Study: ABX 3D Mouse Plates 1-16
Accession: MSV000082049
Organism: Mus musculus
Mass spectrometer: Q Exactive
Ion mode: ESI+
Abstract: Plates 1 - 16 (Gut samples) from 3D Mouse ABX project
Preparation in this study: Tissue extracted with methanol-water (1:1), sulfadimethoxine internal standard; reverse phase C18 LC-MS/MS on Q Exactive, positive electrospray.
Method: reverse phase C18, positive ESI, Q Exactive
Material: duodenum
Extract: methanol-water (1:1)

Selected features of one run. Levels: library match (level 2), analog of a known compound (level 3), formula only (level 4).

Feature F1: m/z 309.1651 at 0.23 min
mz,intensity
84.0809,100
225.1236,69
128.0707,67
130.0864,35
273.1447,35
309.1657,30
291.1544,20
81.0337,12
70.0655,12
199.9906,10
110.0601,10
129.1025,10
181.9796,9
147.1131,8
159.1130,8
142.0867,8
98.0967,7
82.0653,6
C12H24N2O7, [M+H]+: fructosyl-lysine or an isomer (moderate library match). NC(CCCCNCC(=O)C(O)C(O)C(O)CO)C(=O)O.
Peak assignments: 309.1657: C12H25N2O7+ (precursor) | 291.1544: C12H23N2O6+ | 273.1447: C12H21N2O5+ | 225.1236: C11H17N2O3+ | 159.1130: C7H15N2O2+ | 147.1131: C6H15N2O2+ | 130.0864: C6H12NO2+ | 128.0707: C6H10NO2+ | 110.0601: C6H8NO+ | 98.0967: C6H12N+ | 84.0809: C5H10N+ | 82.0653: C5H8N+ | 81.0337: C5H5O+

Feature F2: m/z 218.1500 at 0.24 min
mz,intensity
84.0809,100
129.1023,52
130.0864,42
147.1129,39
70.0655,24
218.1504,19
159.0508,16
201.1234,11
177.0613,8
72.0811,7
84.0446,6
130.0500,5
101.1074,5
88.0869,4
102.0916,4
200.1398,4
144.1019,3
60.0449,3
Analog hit: Lys-C4:0 | CCCC(=O)NC(CCCCN)C(=O)O | [M+H]+ | delta +0.9952 | +N -CH. Likely C9H19N3O3, observed as [M+H]+. Treat the relationship as a lead only.
Peak assignments: 218.1504: C9H20N3O3+ (precursor) | 201.1234: C9H17N2O3+ | 200.1398: C9H18N3O2+ | 147.1129: C6H15N2O2+ | 130.0864: C6H12NO2+ | 129.1023: C6H13N2O+ | 102.0916: C5H12NO+ | 101.1074: C5H13N2+ | 84.0809: C5H10N+ | 72.0811: C4H10N+ | 70.0655: C4H8N+

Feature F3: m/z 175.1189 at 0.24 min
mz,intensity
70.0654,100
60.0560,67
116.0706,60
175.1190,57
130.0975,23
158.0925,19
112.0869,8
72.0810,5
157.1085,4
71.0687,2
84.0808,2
Putatively Arginine (C6H14N4O2, [M+H]+): N=C(N)NCCCC(N)C(=O)O. (Organic acids and derivatives / Carboxylic acids and derivatives).
Peak assignments: 175.1190: C6H15N4O2+ (precursor) | 158.0925: C6H12N3O2+ | 157.1085: C6H13N4O+ | 130.0975: C5H12N3O+ | 116.0706: C5H10NO2+ (piece *CCCC(N)C(=O)O) | 112.0869: C5H10N3+ | 72.0810: C4H10N+ | 70.0654: C4H8N+

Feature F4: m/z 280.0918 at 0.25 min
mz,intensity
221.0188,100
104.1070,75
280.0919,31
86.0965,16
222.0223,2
C8H20NO6P, seen as [M+Na]+; assigned to Glycero-3-phosphocholine, C[N+](C)(C)CCOP(=O)([O-])OCC(O)CO. Class: Glycerophospholipids. (p = 0.98).
Structure candidates for C8H20NO6P [M+Na]+, most likely first: 0.98 Glycero-3-phosphocholine, C[N+](C)(C)CCOP(=O)([O-])OCC(O)CO | 0.02 not listed
Peak assignments: 280.0919: C8H20NNaO6P+ (precursor) | 221.0188: C5H11NaO6P+ (piece *CCOP(=O)([O-])OCC(O)CO) | 104.1070: C5H14NO+ choline | 86.0965: C5H12N+

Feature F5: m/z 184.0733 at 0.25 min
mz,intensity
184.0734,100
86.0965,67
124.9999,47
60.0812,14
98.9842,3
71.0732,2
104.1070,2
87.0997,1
Ion formula C5H15NO4P+; adduct and structure open. (p = 1.00).
Structure candidates for C5H14NO4P [M]+, most likely first: 0.48 Phosphocholine, C[N+](C)(C)CCOP(=O)([O-])O | 0.52 not listed
Peak assignments: 184.0734: C5H15NO4P+ (precursor) | 124.9999: C2H6O4P+ | 98.9842: H4O4P+ | 86.0965: C5H12N+ | 60.0812: C3H10N+

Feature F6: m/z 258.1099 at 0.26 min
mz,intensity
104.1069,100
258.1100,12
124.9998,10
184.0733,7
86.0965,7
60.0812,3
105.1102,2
C8H21NO6P, seen as [M]+. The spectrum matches Glycero-3-phosphocholine, C[N+](C)(C)CCOP(=O)(O)OCC(O)CO (MSI level 2).
Peak assignments: 258.1100: C8H21NO6P+ (precursor) | 184.0733: C5H15NO4P+ | 124.9998: C2H6O4P+ | 104.1069: C5H14NO+ | 86.0965: C5H12N+ | 60.0812: C3H10N+

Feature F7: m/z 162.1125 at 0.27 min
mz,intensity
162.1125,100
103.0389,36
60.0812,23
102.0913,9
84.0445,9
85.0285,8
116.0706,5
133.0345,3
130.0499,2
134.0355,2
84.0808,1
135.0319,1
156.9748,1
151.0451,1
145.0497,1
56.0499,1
Ion formula C7H16NO3+; adduct and structure open. (p = 1.00).
Peak assignments: 162.1125: C7H16NO3+ (precursor) | 116.0706: C5H10NO2+ | 103.0389: C4H7O3+ | 102.0913: C5H12NO+ | 85.0285: C4H5O2+ | 84.0808: C5H10N+ | 84.0445: C4H6NO+ | 60.0812: C3H10N+

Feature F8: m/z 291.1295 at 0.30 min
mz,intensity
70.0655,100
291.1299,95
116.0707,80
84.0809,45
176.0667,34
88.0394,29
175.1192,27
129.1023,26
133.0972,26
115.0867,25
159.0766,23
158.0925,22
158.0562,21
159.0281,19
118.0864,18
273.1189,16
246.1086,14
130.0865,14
[M+H]+ of C10H18N4O6. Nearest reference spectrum Argininosuccinic acid, N=C(NCCCC(N)C(=O)O)NC(CC(=O)O)C(=O)O; the fit is partial, so an isomer is as likely.
Peak assignments: 291.1299: C10H19N4O6+ (precursor) | 273.1189: C10H17N4O5+ | 246.1086: C9H16N3O5+ | 176.0667: C5H10N3O4+ | 159.0766: C6H11N2O3+ | 158.0562: C5H8N3O3+ | 133.0972: C5H13N2O2+ | 116.0707: C5H10NO2+ | 115.0867: C5H11N2O+ | 88.0394: C3H6NO2+ | 70.0655: C4H8N+

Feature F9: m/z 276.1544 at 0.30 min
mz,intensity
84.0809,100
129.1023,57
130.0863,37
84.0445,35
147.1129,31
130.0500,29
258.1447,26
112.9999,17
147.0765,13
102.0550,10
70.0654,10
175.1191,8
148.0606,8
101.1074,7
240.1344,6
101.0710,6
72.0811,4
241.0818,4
Ion C11H22N3O5+, likely [M+H]+ of C11H21N3O5; structure open. Class: Carboxylic acids and derivatives. (p = 0.99).
Structure candidates for C11H21N3O5 [M+H]+, most likely first: 0.44 H-Glu-Lys-OH, NCCCCC(NC(=O)C(N)CCC(=O)O)C(=O)O | 0.20 gamma-Glutamyllysine, NCCCCC(NC(=O)CCC(N)C(=O)O)C(=O)O | 0.11 lysylglutamic acid, NCCCCC(N)C(=O)NC(CCC(=O)O)C(=O)O | 0.25 not listed
Peak assignments: 258.1447: C11H20N3O4+ | 240.1344: C11H18N3O3+ | 148.0606: C5H10NO4+ | 147.1129: C6H15N2O2+ | 147.0765: C5H11N2O3+ | 130.0863: C6H12NO2+ | 130.0500: C5H8NO3+ | 129.1023: C6H13N2O+ | 102.0550: C4H8NO2+ | 101.1074: C5H13N2+ | 101.0710: C4H9N2O+ | 84.0809: C5H10N+ | 84.0445: C4H6NO+ | 72.0811: C4H10N+ | 70.0654: C4H8N+

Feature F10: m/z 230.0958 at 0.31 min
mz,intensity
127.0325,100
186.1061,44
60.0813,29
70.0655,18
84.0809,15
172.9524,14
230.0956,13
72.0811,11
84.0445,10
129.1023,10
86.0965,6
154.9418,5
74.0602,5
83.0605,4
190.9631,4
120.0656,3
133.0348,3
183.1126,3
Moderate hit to Ergothioneine, C[N+](C)(C)C(Cc1c[nH]c(=S)[nH]1)C(=O)[O-]; C9H15N3O2S as [M+H]+. The formula is firmer than the structure.
Peak assignments: 230.0956: C9H16N3O2S+ (precursor) | 186.1061: C8H16N3S+ | 127.0325: C5H7N2S+ | 83.0605: C4H7N2+ | 60.0813: C3H10N+

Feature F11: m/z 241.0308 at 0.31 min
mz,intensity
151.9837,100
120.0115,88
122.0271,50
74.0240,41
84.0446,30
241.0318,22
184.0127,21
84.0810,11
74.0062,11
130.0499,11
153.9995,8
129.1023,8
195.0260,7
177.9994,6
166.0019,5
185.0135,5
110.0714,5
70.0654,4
Level 2: Cystine | C6H12N2O4S2 | [M+H]+ | NC(CSSCC(N)C(=O)O)C(=O)O. (Organic acids and derivatives / Carboxylic acids and derivatives).
Peak assignments: 241.0318: C6H13N2O4S2+ (precursor) | 195.0260: C5H11N2O2S2+ | 177.9994: C5H8NO2S2+ | 153.9995: C3H8NO2S2+ | 151.9837: C3H6NO2S2+ | 122.0271: C3H8NO2S+ | 120.0115: C3H6NO2S+ | 74.0240: C2H4NO2+ | 74.0062: C2H4NS+

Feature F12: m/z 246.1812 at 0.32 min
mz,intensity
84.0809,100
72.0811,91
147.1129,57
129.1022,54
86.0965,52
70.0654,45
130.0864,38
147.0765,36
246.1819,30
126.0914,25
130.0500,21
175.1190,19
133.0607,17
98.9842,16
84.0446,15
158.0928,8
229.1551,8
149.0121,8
Level 3: related to the [M+H]+ ion of Lysyl-Isoleucine, CCC(C)C(NC(=O)C(N)CCCCN)C(=O)O, with -CH2 (-14.0157 Da). That gives C11H23N3O3 ([M+H]+). The formula is firmer than the structure.
Peak assignments: 246.1819: C11H24N3O3+ (precursor) | 229.1551: C11H21N2O3+ | 147.1129: C6H15N2O2+ | 147.0765: C5H11N2O3+ | 133.0607: C4H9N2O3+ | 130.0864: C6H12NO2+ | 130.0500: C5H8NO3+ | 129.1022: C6H13N2O+ | 86.0965: C5H12N+ | 84.0809: C5H10N+ | 84.0446: C4H6NO+ | 72.0811: C4H10N+ | 70.0654: C4H8N+

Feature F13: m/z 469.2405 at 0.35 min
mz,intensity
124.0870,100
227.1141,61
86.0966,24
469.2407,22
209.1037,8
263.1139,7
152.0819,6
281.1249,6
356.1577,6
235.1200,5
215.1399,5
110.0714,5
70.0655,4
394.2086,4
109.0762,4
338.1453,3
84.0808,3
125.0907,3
Ion C20H33N6O7+, likely [M+H]+ of C20H32N6O7; structure open. Class: Polypeptides. (p = 0.99).
Structure candidates for C20H32N6O7 [M+H]+, most likely first: 0.21 CCC(C)C(N)C(=O)NC(CCC(=O)O)C(=O)NC(Cc1cn(C)cn1)C(=O)NCC(=O)O (in silico) | 0.79 not listed
Peak assignments: 469.2407: C20H33N6O7+ (precursor) | 394.2086: C18H28N5O5+ | 356.1577: C14H22N5O6+ | 281.1249: C12H17N4O4+ | 235.1200: C11H15N4O2+ | 227.1141: C9H15N4O3+ | 215.1399: C10H19N2O3+ | 209.1037: C9H13N4O2+ | 152.0819: C7H10N3O+ | 124.0870: C6H10N3+ | 110.0714: C5H8N3+ | 86.0966: C5H12N+ | 70.0655: C4H8N+

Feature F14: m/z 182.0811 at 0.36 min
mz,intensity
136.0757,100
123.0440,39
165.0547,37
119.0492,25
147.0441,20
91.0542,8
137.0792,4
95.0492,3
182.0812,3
[M+H]+ of Tyrosine (C9H11NO3); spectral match. NC(Cc1ccc(O)cc1)C(=O)O. Class: Carboxylic acids and derivatives.
Peak assignments: 182.0812: C9H12NO3+ (precursor) | 165.0547: C9H9O3+ | 147.0441: C9H7O2+ | 136.0757: C8H10NO+ | 123.0440: C7H7O2+ | 119.0492: C8H7O+ | 95.0492: C6H7O+ | 91.0542: C7H7+

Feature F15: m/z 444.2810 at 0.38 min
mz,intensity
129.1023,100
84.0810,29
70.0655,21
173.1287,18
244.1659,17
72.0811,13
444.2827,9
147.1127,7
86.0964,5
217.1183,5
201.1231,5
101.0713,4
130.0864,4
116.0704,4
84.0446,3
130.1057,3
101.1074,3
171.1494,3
Ion C20H38N5O6+, likely [M+H]+ of C20H37N5O6; structure open. (p = 0.95).
Peak assignments: 444.2827: C20H38N5O6+ (precursor) | 244.1659: C11H22N3O3+ | 217.1183: C9H17N2O4+ | 201.1231: C9H17N2O3+ | 173.1287: C8H17N2O2+ | 147.1127: C6H15N2O2+ | 129.1023: C6H13N2O+ | 86.0964: C5H12N+ | 84.0810: C5H10N+ | 72.0811: C4H10N+ | 70.0655: C4H8N+

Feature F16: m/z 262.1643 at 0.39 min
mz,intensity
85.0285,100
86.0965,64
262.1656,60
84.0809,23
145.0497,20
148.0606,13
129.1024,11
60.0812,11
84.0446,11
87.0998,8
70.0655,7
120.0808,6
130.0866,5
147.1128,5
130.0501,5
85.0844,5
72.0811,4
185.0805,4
Fragments are those of a acylcarnitine. Mass fits CAR 5:0;O, C12H23NO5, as [M+H]+.
Peak assignments: 262.1656: C12H24NO5+ (precursor) | 148.0606: C5H10NO4+ | 145.0497: C6H9O4+ | 130.0866: C6H12NO2+ | 130.0501: C5H8NO3+ | 120.0808: C8H10N+ | 86.0965: C5H12N+ | 85.0285: C4H5O2+ | 84.0809: C5H10N+ | 84.0446: C4H6NO+ | 70.0655: C4H8N+ | 60.0812: C3H10N+

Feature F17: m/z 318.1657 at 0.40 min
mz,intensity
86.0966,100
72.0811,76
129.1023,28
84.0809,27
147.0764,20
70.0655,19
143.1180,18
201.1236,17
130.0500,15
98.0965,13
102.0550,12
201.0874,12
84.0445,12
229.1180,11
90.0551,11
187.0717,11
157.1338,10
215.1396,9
Ion C13H24N3O6+, likely [M+H]+ of C13H23N3O6; structure open. (p = 0.97).
Peak assignments: 229.1180: C10H17N2O4+ | 215.1396: C10H19N2O3+ | 201.1236: C9H17N2O3+ | 201.0874: C8H13N2O4+ | 187.0717: C7H11N2O4+ | 157.1338: C8H17N2O+ | 147.0764: C5H11N2O3+ | 143.1180: C7H15N2O+ | 130.0500: C5H8NO3+ | 129.1023: C6H13N2O+ | 102.0550: C4H8NO2+ | 98.0965: C6H12N+ | 90.0551: C3H8NO2+ | 86.0966: C5H12N+ | 84.0809: C5H10N+ | 84.0445: C4H6NO+ | 72.0811: C4H10N+ | 70.0655: C4H8N+

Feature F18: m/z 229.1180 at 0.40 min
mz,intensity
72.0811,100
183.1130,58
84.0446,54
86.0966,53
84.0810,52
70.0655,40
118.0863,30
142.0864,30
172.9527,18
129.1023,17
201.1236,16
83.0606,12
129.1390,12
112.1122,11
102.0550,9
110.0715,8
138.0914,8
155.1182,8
Ion formula C10H17N2O4+; adduct and structure open. Class: Carboxylic acids and derivatives. (p = 1.00).
Peak assignments: 201.1236: C9H17N2O3+ | 183.1130: C9H15N2O2+ | 155.1182: C8H15N2O+ | 142.0864: C7H12NO2+ | 138.0914: C8H12NO+ | 129.1390: C7H17N2+ | 129.1023: C6H13N2O+ | 118.0863: C5H12NO2+ | 112.1122: C7H14N+ | 102.0550: C4H8NO2+ | 86.0966: C5H12N+ | 84.0810: C5H10N+ | 84.0446: C4H6NO+ | 83.0606: C4H7N2+ | 72.0811: C4H10N+ | 70.0655: C4H8N+

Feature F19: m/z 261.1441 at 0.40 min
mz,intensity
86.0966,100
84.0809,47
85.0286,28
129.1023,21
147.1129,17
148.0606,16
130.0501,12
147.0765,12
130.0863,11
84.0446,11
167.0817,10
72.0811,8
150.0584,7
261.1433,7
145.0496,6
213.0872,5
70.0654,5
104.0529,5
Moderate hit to Leu-Glu, CC(C)CC(N)C(=O)NC(CCC(=O)O)C(=O)O; C11H20N2O5 as [M+H]+. The formula is firmer than the structure.
Peak assignments: 261.1433: C11H21N2O5+ (precursor) | 148.0606: C5H10NO4+ | 147.1129: C6H15N2O2+ | 147.0765: C5H11N2O3+ | 130.0863: C6H12NO2+ | 130.0501: C5H8NO3+ | 129.1023: C6H13N2O+ | 86.0966: C5H12N+ | 85.0286: C4H5O2+ | 84.0809: C5H10N+ | 84.0446: C4H6NO+ | 72.0811: C4H10N+ | 70.0654: C4H8N+

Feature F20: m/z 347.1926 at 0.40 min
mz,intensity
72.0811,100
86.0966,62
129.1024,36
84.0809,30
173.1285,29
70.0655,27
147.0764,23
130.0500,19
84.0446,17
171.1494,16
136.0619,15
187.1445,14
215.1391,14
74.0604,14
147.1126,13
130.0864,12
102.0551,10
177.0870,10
Ion C14H27N4O6+, likely [M+H]+ of C14H26N4O6; structure open. Class: Polypeptides. (p = 0.97).
Peak assignments: 215.1391: C10H19N2O3+ | 187.1445: C9H19N2O2+ | 177.0870: C6H13N2O4+ | 173.1285: C8H17N2O2+ | 171.1494: C9H19N2O+ | 147.1126: C6H15N2O2+ | 147.0764: C5H11N2O3+ | 130.0864: C6H12NO2+ | 130.0500: C5H8NO3+ | 129.1024: C6H13N2O+ | 102.0551: C4H8NO2+ | 86.0966: C5H12N+ | 84.0809: C5H10N+ | 84.0446: C4H6NO+ | 74.0604: C3H8NO+ | 72.0811: C4H10N+ | 70.0655: C4H8N+

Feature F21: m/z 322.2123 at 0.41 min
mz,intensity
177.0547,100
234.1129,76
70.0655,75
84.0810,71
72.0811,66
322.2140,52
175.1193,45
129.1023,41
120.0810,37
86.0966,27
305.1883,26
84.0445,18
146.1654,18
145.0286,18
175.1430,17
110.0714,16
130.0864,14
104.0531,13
Ion C17H28N3O3+, likely [M+H]+ of C17H27N3O3; structure open. (p = 0.99).
Structure candidates for C17H27N3O3 [M+H]+, most likely first: 0.20 COc1cc(C=CC(=O)NCCCCNCCCN)ccc1O | 0.15 COc1cc(C=CC(=O)NCCCNCCCCN)ccc1O (in silico) | 0.03 COc1cc(C=CC(=O)N(CCCN)CCCCN)ccc1O | 0.62 not listed
Peak assignments: 322.2140: C17H28N3O3+ (precursor) | 234.1129: C13H16NO3+ | 177.0547: C10H9O3+ | 146.1654: C7H20N3+ | 145.0286: C9H5O2+ | 130.0864: C6H12NO2+ | 129.1023: C6H13N2O+ | 120.0810: C8H10N+ | 110.0714: C5H8N3+ | 86.0966: C5H12N+ | 84.0810: C5H10N+ | 84.0445: C4H6NO+ | 72.0811: C4H10N+ | 70.0655: C4H8N+

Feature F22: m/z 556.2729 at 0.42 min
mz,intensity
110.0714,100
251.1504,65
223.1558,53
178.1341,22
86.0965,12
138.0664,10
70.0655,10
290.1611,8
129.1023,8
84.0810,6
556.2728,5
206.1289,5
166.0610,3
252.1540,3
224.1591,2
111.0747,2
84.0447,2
Ion formula C23H38N7O9+; adduct and structure open. (p = 0.99).
Peak assignments: 556.2728: C23H38N7O9+ (precursor) | 223.1558: C11H19N4O+ | 206.1289: C11H16N3O+ | 178.1341: C10H16N3+ | 138.0664: C6H8N3O+ | 129.1023: C6H13N2O+ | 110.0714: C5H8N3+ | 86.0965: C5H12N+ | 84.0810: C5H10N+ | 70.0655: C4H8N+

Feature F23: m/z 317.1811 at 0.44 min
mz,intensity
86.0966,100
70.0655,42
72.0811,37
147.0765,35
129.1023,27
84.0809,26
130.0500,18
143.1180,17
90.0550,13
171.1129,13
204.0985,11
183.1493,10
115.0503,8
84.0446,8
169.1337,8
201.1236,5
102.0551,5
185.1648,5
Ion C13H25N4O5+, likely [M+H]+ of C13H24N4O5; structure open. (p = 0.96).
Peak assignments: 204.0985: C7H14N3O4+ | 201.1236: C9H17N2O3+ | 185.1648: C10H21N2O+ | 183.1493: C10H19N2O+ | 171.1129: C8H15N2O2+ | 169.1337: C9H17N2O+ | 147.0765: C5H11N2O3+ | 143.1180: C7H15N2O+ | 130.0500: C5H8NO3+ | 129.1023: C6H13N2O+ | 115.0503: C4H7N2O2+ | 102.0551: C4H8NO2+ | 90.0550: C3H8NO2+ | 86.0966: C5H12N+ | 84.0809: C5H10N+ | 84.0446: C4H6NO+ | 72.0811: C4H10N+ | 70.0655: C4H8N+

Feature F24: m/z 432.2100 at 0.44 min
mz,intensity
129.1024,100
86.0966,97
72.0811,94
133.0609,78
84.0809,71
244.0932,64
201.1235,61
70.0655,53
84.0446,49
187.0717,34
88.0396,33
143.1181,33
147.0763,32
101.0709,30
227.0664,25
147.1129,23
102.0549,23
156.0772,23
Ion C17H30N5O8+, likely [M+H]+ of C17H29N5O8; structure open. Class: Carboxylic acids and derivatives. (p = 0.90).
Structure candidates for C17H29N5O8 [M+H]+, most likely first: 0.15 CC(NC(=O)C(CCC(N)=O)NC(=O)C(N)CC(=O)O)C(=O)NC(C(=O)O)C(C)C (in silico) | 0.85 not listed
Peak assignments: 244.0932: C9H14N3O5+ | 227.0664: C9H11N2O5+ | 201.1235: C9H17N2O3+ | 187.0717: C7H11N2O4+ | 156.0772: C6H10N3O2+ | 147.1129: C6H15N2O2+ | 147.0763: C5H11N2O3+ | 143.1181: C7H15N2O+ | 133.0609: C4H9N2O3+ | 129.1024: C6H13N2O+ | 102.0549: C4H8NO2+ | 101.0709: C4H9N2O+ | 88.0396: C3H6NO2+ | 86.0966: C5H12N+ | 84.0809: C5H10N+ | 84.0446: C4H6NO+ | 72.0811: C4H10N+ | 70.0655: C4H8N+

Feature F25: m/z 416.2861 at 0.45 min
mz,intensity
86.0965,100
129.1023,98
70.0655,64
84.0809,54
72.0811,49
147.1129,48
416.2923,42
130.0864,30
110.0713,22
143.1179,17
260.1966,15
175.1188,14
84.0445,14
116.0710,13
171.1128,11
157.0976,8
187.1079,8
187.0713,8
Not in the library, but it fragments like leucylvalyllysine (CC(C)CC(N)C(=O)NC(C(=O)NC(CCCCN)C(=O)O)C(C)C) offset by +57.0215 = +C2H3NO. So [M+H]+ of C19H37N5O5. The link is tentative.
Peak assignments: 260.1966: C12H26N3O3+ | 187.1079: C8H15N2O3+ | 187.0713: C7H11N2O4+ | 147.1129: C6H15N2O2+ | 143.1179: C7H15N2O+ | 130.0864: C6H12NO2+ | 129.1023: C6H13N2O+ | 116.0710: C5H10NO2+ | 110.0713: C5H8N3+ | 86.0965: C5H12N+ | 84.0809: C5H10N+ | 84.0445: C4H6NO+ | 72.0811: C4H10N+ | 70.0655: C4H8N+

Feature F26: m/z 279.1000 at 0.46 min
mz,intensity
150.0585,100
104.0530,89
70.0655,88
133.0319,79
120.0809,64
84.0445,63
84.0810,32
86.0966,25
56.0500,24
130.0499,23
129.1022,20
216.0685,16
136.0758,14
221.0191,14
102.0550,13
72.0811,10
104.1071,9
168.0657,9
C10H18N2O5S, seen as [M+H]+; assigned to gamma-Glutamylmethionine, CSCCC(NC(=O)CCC(N)C(=O)O)C(=O)O. Class: Carboxylic acids and derivatives. (p = 0.95).
Structure candidates for C10H18N2O5S [M+H]+, most likely first: 0.95 gamma-Glutamylmethionine, CSCCC(NC(=O)CCC(N)C(=O)O)C(=O)O | 0.05 not listed
Peak assignments: 216.0685: C9H14NO3S+ | 168.0657: C8H10NO3+ | 150.0585: C5H12NO2S+ (piece *NC(CCSC)C(=O)O) | 136.0758: C8H10NO+ | 133.0319: C5H9O2S+ (piece *C(CCSC)C(=O)O) | 130.0499: C5H8NO3+ (piece *C(=O)CCC(N)C(=O)O) | 129.1022: C6H13N2O+ | 120.0809: C8H10N+ | 104.1071: C5H14NO+ | 104.0530: C4H10NS+ | 102.0550: C4H8NO2+ (piece *CCC(N)C(=O)O) | 86.0966: C5H12N+ | 84.0810: C5H10N+ | 84.0445: C4H6NO+ | 72.0811: C4H10N+ | 70.0655: C4H8N+ | 56.0500: C3H6N+

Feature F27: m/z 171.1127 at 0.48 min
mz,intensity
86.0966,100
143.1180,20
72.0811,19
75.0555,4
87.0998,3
Ion formula C8H15N2O2+; adduct and structure open. Class: Carboxylic acids and derivatives. (p = 1.00).
Peak assignments: 143.1180: C7H15N2O+ | 86.0966: C5H12N+ | 72.0811: C4H10N+

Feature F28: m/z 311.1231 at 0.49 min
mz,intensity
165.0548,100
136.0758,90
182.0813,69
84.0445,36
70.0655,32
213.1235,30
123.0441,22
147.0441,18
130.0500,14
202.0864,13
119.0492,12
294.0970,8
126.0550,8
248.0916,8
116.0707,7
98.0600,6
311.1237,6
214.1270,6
C14H18N2O6, seen as [M+H]+. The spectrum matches Glutamyltyrosine, NC(CCC(=O)NC(Cc1ccc(O)cc1)C(=O)O)C(=O)O (MSI level 2). Class: Organic acids and derivatives / Carboxylic acids and derivatives.
Peak assignments: 311.1237: C14H19N2O6+ (precursor) | 294.0970: C14H16NO6+ | 248.0916: C13H14NO4+ | 202.0864: C12H12NO2+ | 182.0813: C9H12NO3+ (piece *NC(Cc1ccc(O)cc1)C(=O)O) | 165.0548: C9H9O3+ (piece *C(Cc1ccc(O)cc1)C(=O)O) | 147.0441: C9H7O2+ | 136.0758: C8H10NO+ tyrosine immonium | 130.0500: C5H8NO3+ (piece *C(=O)CCC(N)C(=O)O) | 123.0441: C7H7O2+ | 119.0492: C8H7O+ | 84.0445: C4H6NO+

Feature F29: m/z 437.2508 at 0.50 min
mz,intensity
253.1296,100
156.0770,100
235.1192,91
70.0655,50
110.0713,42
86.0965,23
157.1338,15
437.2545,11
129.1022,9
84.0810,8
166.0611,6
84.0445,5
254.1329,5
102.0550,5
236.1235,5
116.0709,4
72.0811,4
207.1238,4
Ion C20H33N6O5+, likely [M+H]+ of C20H32N6O5; structure open. Class: Polypeptides. (p = 0.99).
Structure candidates for C20H32N6O5 [M+H]+, most likely first: 0.08 CCC(C)C(NC(=O)C(C)N)C(=O)N1CCCC1C(=O)NC(Cc1cnc[nH]1)C(=O)O (in silico) | 0.07 CC(C)CC(NC(=O)C(C)N)C(=O)N1CCCC1C(=O)NC(Cc1cnc[nH]1)C(=O)O (in silico) | 0.85 not listed
Peak assignments: 437.2545: C20H33N6O5+ (precursor) | 253.1296: C11H17N4O3+ | 235.1192: C11H15N4O2+ | 166.0611: C7H8N3O2+ | 157.1338: C8H17N2O+ | 156.0770: C6H10N3O2+ | 129.1022: C6H13N2O+ | 116.0709: C5H10NO2+ | 110.0713: C5H8N3+ | 102.0550: C4H8NO2+ | 86.0965: C5H12N+ | 84.0810: C5H10N+ | 84.0445: C4H6NO+ | 72.0811: C4H10N+ | 70.0655: C4H8N+
